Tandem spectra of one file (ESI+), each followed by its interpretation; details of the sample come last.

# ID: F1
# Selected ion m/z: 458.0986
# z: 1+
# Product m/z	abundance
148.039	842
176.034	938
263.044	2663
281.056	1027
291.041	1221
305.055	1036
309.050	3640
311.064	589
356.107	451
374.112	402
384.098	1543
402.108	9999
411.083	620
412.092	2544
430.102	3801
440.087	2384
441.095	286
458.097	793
Formula C24H15N3O7 ([M+H]+), rings plus double bonds: 19. No structure assigned. Eluted at 2.5 min.
Peak assignments: 148.039 = C8H6NO2+; 176.034 = C9H6NO3+; 281.056 = C15H9N2O4+; 305.055 = C17H9N2O4+; 309.050 = C16H9N2O5+; 374.112 = C21H16N3O4+; 384.098 = C22H14N3O4+; 402.108 = C22H16N3O5+; 412.092 = C23H14N3O5+; 430.102 = C23H16N3O6+; 440.087 = C24H14N3O6+; 458.097 = precursor

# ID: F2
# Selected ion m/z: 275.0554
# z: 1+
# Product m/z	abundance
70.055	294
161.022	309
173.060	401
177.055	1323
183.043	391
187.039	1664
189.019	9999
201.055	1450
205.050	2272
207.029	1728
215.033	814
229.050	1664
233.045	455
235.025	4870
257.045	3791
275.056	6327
Likely formula C14H10O6 ([M+H]+, ion C14H11O6+). Eluted at 2.6 min.
Peak assignments: 173.060 = C11H9O2+; 177.055 = C10H9O3+; 187.039 = C11H7O3+; 201.055 = C12H9O3+; 205.050 = C11H9O4+; 207.029 = C10H7O5+; 215.033 = C12H7O4+; 233.045 = C12H9O5+; 235.025 = C11H7O6+; 257.045 = C14H9O5+; 275.056 = precursor

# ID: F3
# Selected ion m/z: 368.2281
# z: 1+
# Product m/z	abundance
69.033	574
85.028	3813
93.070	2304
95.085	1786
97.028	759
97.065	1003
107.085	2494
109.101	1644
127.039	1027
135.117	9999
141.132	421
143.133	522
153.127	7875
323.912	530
Likely formula C16H30O8 ([M+NH4]+, ion C16H34NO8+). Class: Prenol lipids. Eluted at 2.6 min.
Peak assignments: 69.033 = C4H5O+; 85.028 = C4H5O2+; 93.070 = C7H9+; 95.085 = C7H11+; 97.028 = C5H5O2+; 97.065 = C6H9O+; 107.085 = C8H11+; 109.101 = C8H13+; 127.039 = C6H7O3+; 135.117 = C10H15+; 153.127 = C10H17O+

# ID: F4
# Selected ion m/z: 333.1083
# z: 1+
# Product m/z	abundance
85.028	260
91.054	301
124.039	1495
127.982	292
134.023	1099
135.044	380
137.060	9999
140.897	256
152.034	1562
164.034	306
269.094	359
Best ion formula, uncertain: C16H17N2O6+. Eluted at 2.6 min.
Peak assignments: 124.039 = C6H6NO2+; 134.023 = C7H4NO2+; 137.060 = C8H9O2+; 152.034 = C7H6NO3+

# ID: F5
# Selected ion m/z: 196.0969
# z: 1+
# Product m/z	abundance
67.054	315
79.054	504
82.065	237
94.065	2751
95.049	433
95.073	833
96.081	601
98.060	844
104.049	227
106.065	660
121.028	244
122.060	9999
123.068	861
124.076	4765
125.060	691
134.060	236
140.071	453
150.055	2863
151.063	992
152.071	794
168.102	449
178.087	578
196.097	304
Composition C10H14NO3+; not identified further. Eluted at 2.7 min.
Peak assignments: 79.054 = C6H7+; 94.065 = C6H8N+; 95.049 = C6H7O+; 96.081 = C6H10N+; 98.060 = C5H8NO+; 106.065 = C7H8N+; 122.060 = C7H8NO+; 124.076 = C7H10NO+; 125.060 = C7H9O2+; 140.071 = C7H10NO2+; 150.055 = C8H8NO2+; 152.071 = C8H10NO2+; 168.102 = C9H14NO2+; 178.087 = C10H12NO2+; 196.097 = precursor
Candidates for C10H13NO3 [M+H]+, with the chance of each: 1-ethoxy-6-methyl-1,3-dihydrofuro[3,4-c]pyridin-7-ol, CCOC1OCc2cnc(C)c(O)c21: 0.10; none of these: 0.90

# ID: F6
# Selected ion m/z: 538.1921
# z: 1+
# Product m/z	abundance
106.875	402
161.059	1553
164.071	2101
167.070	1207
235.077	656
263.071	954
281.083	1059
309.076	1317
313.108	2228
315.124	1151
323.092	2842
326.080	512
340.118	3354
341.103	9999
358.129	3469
Likely formula C25H31NO12 ([M+H]+, ion C25H32NO12+). Eluted at 2.7 min.
Peak assignments: 161.059 = C10H9O2+; 164.071 = C9H10NO2+; 167.070 = C9H11O3+; 263.071 = C17H11O3+; 281.083 = C20H11NO+•; 313.108 = C18H17O5+; 340.118 = C19H18NO5+; 341.103 = C19H17O6+; 358.129 = C19H20NO6+

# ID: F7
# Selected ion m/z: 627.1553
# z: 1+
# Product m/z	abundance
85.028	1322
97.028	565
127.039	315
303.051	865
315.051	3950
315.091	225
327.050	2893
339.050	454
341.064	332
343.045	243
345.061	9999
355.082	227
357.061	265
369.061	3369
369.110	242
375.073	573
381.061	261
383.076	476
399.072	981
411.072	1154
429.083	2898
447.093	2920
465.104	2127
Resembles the [M+H]+ spectrum of Vitexin 2''-O-beta-D-glucoside (O=c1cc(-c2ccc(O)cc2)oc2c(C3OC(CO)C(O)C(O)C3OC3OC(CO)C(O)C(O)C3O)c(O)cc(O)c12, m/z 595.1657); the precursor differs by +O2. 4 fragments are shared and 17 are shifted. Ion C27H31O17+, neutral C27H30O17. Suggests two more oxygens. The formula is firmer than the structure. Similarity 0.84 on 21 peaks. Eluted at 2.8 min.
Peak assignments: 85.028 = C4H5O2+; 97.028 = C5H5O2+; 127.039 = C6H7O3+; 315.051 = C16H11O7+; 327.050 = C17H11O7+; 339.050 = C18H11O7+; 343.045 = C17H11O8+; 345.061 = C17H13O8+; 355.082 = C19H15O7+; 369.061 = C19H13O8+; 383.076 = C20H15O8+; 399.072 = C20H15O9+; 447.093 = C21H19O11+; 465.104 = C21H21O12+

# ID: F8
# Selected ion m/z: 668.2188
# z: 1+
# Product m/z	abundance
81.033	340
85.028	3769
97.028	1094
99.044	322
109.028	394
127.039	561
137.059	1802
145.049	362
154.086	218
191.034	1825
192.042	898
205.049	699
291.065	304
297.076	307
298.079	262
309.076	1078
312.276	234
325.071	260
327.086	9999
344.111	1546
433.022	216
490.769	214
Composition C30H38NO16+; not identified further. Eluted at 2.8 min.
Peak assignments: 85.028 = C4H5O2+; 97.028 = C5H5O2+; 127.039 = C6H7O3+; 137.059 = C8H9O2+; 191.034 = C10H7O4+; 205.049 = C11H9O4+; 309.076 = C18H13O5+; 327.086 = C18H15O6+

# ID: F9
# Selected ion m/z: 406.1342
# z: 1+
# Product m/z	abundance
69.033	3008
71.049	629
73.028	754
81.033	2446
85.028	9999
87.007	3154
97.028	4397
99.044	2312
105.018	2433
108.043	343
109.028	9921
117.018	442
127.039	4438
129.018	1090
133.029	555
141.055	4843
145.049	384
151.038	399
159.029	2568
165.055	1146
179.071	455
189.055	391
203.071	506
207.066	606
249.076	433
Likely formula C16H20O11 ([M+NH4]+, ion C16H24NO11+). Class: Organooxygen compounds. Eluted at 2.9 min.
Peak assignments: 69.033 = C4H5O+; 71.049 = C4H7O+; 73.028 = C3H5O2+; 81.033 = C5H5O+; 85.028 = C4H5O2+; 87.007 = C3H3O3+; 97.028 = C5H5O2+; 99.044 = C5H7O2+; 105.018 = C3H5O4+; 109.028 = C6H5O2+; 117.018 = C4H5O4+; 127.039 = C6H7O3+; 129.018 = C5H5O4+; 133.029 = C8H5O2+; 141.055 = C7H9O3+; 159.029 = C6H7O5+; 165.055 = C9H9O3+; 207.066 = C11H11O4+; 249.076 = C13H13O5+
Candidates for C16H20O11 [M+NH4]+, with the chance of each: COc1cc(OC2OC(COC(=O)CC(=O)O)C(O)C(O)C2O)ccc1O (in silico): 0.13; none of these: 0.87

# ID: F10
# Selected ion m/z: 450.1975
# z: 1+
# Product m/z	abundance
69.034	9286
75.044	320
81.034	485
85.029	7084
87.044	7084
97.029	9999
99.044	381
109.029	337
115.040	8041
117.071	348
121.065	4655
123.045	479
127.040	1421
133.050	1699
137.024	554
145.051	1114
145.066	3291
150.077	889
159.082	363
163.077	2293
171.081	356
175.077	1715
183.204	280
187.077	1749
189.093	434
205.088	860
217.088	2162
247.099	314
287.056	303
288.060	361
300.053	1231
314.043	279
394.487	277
Composition C19H32NO11+; not identified further. Class: Phenols. Eluted at 3.1 min.
Peak assignments: 69.034 = C4H5O+; 81.034 = C5H5O+; 85.029 = C4H5O2+; 87.044 = C4H7O2+; 97.029 = C5H5O2+; 115.040 = C5H7O3+; 121.065 = C8H9O+; 123.045 = C7H7O2+; 127.040 = C6H7O3+; 133.050 = C5H9O4+; 137.024 = C7H5O3+; 150.077 = C5H12NO4+; 217.088 = C16H11N+•

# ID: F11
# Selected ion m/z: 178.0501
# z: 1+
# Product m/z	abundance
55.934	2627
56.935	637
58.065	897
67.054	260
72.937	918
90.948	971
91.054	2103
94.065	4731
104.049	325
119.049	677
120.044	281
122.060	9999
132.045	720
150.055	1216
Composition C9H8NO3+; not identified further. Eluted at 3.1 min.
Peak assignments: 91.054 = C7H7+; 94.065 = C6H8N+; 119.049 = C8H7O+; 122.060 = C7H8NO+; 132.045 = C8H6NO+; 150.055 = C8H8NO2+

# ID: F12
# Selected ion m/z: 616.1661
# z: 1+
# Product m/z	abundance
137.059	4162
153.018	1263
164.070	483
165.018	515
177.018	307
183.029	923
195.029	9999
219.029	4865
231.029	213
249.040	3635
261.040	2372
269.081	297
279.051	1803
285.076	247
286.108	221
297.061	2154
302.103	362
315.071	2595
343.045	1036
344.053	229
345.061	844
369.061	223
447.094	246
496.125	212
Composition C29H30NO14+; not identified further. Eluted at 3.1 min.
Peak assignments: 137.059 = C8H9O2+; 153.018 = C7H5O4+; 164.070 = C9H10NO2+; 165.018 = C8H5O4+; 183.029 = C8H7O5+; 195.029 = C9H7O5+; 219.029 = C11H7O5+; 249.040 = C12H9O6+; 261.040 = C13H9O6+; 279.051 = C13H11O7+; 297.061 = C13H13O8+; 315.071 = C13H15O9+; 343.045 = C17H11O8+; 345.061 = C17H13O8+

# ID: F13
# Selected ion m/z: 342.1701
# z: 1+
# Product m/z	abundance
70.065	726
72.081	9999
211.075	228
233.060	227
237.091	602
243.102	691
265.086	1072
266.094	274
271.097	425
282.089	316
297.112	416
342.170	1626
Composition C20H24NO4+; not identified further. Eluted at 3.1 min.
Peak assignments: 70.065 = C4H8N+; 72.081 = C4H10N+; 237.091 = C16H13O2+; 243.102 = C15H15O3+; 265.086 = C17H13O3+; 271.097 = C16H15O4+; 297.112 = C18H17O4+; 342.170 = precursor

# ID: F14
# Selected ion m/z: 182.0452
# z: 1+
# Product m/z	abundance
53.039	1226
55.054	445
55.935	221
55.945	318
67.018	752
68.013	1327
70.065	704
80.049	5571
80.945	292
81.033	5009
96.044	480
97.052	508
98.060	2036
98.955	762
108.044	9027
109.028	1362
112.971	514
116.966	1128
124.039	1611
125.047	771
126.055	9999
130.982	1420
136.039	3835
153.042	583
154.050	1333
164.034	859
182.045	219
Likely formula C8H7NO4 ([M+H]+, ion C8H8NO4+). Eluted at 3.2 min.
Peak assignments: 53.039 = C4H5+; 67.018 = C4H3O+; 68.013 = C3H2NO+; 80.049 = C5H6N+; 81.033 = C5H5O+; 96.044 = C5H6NO+; 98.060 = C5H8NO+; 108.044 = C6H6NO+; 109.028 = C6H5O2+; 124.039 = C6H6NO2+; 126.055 = C6H8NO2+; 136.039 = C7H6NO2+; 154.050 = C7H8NO3+; 164.034 = C8H6NO3+; 182.045 = precursor
Candidates for C8H7NO4 [M+H]+, with the chance of each: O=C1Nc2ccc(O)cc2OC1O: 0.23; none of these: 0.77

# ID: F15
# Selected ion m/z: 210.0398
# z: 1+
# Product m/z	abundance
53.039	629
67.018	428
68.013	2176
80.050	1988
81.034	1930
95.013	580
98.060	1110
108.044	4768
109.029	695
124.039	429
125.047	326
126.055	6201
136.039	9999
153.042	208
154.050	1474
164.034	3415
Likely formula C9H7NO5 ([M+H]+, ion C9H8NO5+). Eluted at 3.2 min.
Peak assignments: 53.039 = C4H5+; 67.018 = C4H3O+; 68.013 = C3H2NO+; 80.050 = C5H6N+; 81.034 = C5H5O+; 95.013 = C5H3O2+; 108.044 = C6H6NO+; 109.029 = C6H5O2+; 124.039 = C6H6NO2+; 126.055 = C6H8NO2+; 136.039 = C7H6NO2+; 154.050 = C7H8NO3+; 164.034 = C8H6NO3+

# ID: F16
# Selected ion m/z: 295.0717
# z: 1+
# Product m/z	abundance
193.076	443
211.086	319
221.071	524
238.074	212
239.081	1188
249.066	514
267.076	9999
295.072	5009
Likely formula C16H10N2O4 ([M+H]+, ion C16H11N2O4+). Class: Indoles and derivatives. Eluted at 3.2 min.
Peak assignments: 193.076 = C13H9N2+; 221.071 = C14H9N2O+; 239.081 = C14H11N2O2+; 249.066 = C15H9N2O2+; 267.076 = C15H11N2O3+; 295.072 = precursor
Candidates for C16H10N2O4 [M+H]+, with the chance of each: 3-(5,6-dihydroxy-1H-indol-3-yl)-1H-indole-5,6-dione, O=C1C=c2[nH]cc(-c3c[nH]c4cc(O)c(O)cc34)c2=CC1=O: 0.13; 4-(5,6-dihydroxy-1H-indol-2-yl)-1H-indole-5,6-dione, O=C1C=c2[nH]ccc2=C(c2cc3cc(O)c(O)cc3[nH]2)C1=O: 0.13; 2-(5,6-dihydroxy-1H-indol-2-yl)-1H-indole-5,6-dione, O=C1C=c2cc(-c3cc4cc(O)c(O)cc4[nH]3)[nH]c2=CC1=O: 0.12; 2-(5,6-dihydroxy-1H-indol-7-yl)-1H-indole-5,6-dione, O=C1C=c2cc(-c3c(O)c(O)cc4cc[nH]c34)[nH]c2=CC1=O: 0.08; 2-(3,5-dihydroxy-1H-indol-2-yl)-5-hydroxyindol-3-one, O=C1C(c2[nH]c3ccc(O)cc3c2O)=Nc2ccc(O)cc21: 0.06; none of these: 0.48

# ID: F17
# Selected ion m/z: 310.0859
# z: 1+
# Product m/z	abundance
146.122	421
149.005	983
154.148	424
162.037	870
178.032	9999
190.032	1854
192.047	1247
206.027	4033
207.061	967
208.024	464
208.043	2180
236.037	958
Likely formula C13H15N3O4S ([M+H]+, ion C13H16N3O4S+). Class: Carboxylic acids and derivatives. Eluted at 3.3 min.
Peak assignments: 149.005 = C8H5OS+; 162.037 = C9H8NS+; 178.032 = C9H8NOS+; 190.032 = C10H8NOS+; 192.047 = C10H10NOS+; 206.027 = C10H8NO2S+; 208.043 = C10H10NO2S+; 236.037 = C11H10NO3S+
Candidates for C13H15N3O4S [M+H]+, with the chance of each: NC(Cc1cc(O)c2c(c1)SCC=N2)C(=O)NCC(=O)O (in silico): 0.12; CNC(=O)C1=Nc2c(O)cc(CC(N)C(=O)O)cc2SC1 (in silico): 0.05; none of these: 0.83

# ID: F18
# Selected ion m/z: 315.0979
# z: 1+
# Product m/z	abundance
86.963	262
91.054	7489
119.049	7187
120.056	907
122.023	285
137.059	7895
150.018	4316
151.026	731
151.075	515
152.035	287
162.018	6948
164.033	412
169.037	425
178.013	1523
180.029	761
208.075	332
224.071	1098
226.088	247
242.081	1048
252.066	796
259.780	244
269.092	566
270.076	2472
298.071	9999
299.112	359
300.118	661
Composition C16H15N2O5+; not identified further. Eluted at 3.3 min.
Peak assignments: 91.054 = C7H7+; 119.049 = C8H7O+; 137.059 = C8H9O2+; 150.018 = C7H4NO3+; 151.075 = C9H11O2+; 164.033 = C8H6NO3+; 180.029 = C8H6NO4+; 224.071 = C14H10NO2+; 242.081 = C14H12NO3+; 252.066 = C15H10NO3+; 269.092 = C15H13N2O3+; 270.076 = C15H12NO4+; 298.071 = C16H12NO5+

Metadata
Species: Piper
Instrument: Orbitrap ID-X
Study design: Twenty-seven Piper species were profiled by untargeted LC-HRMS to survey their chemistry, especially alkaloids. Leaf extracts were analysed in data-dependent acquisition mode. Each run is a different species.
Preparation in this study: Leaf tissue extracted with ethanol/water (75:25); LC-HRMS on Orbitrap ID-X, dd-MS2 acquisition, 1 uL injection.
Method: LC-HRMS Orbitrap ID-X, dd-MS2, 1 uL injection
Material: leaf
Extract: ethanol/water 75:25
Project: Piper Plants LC-HRMS Screening
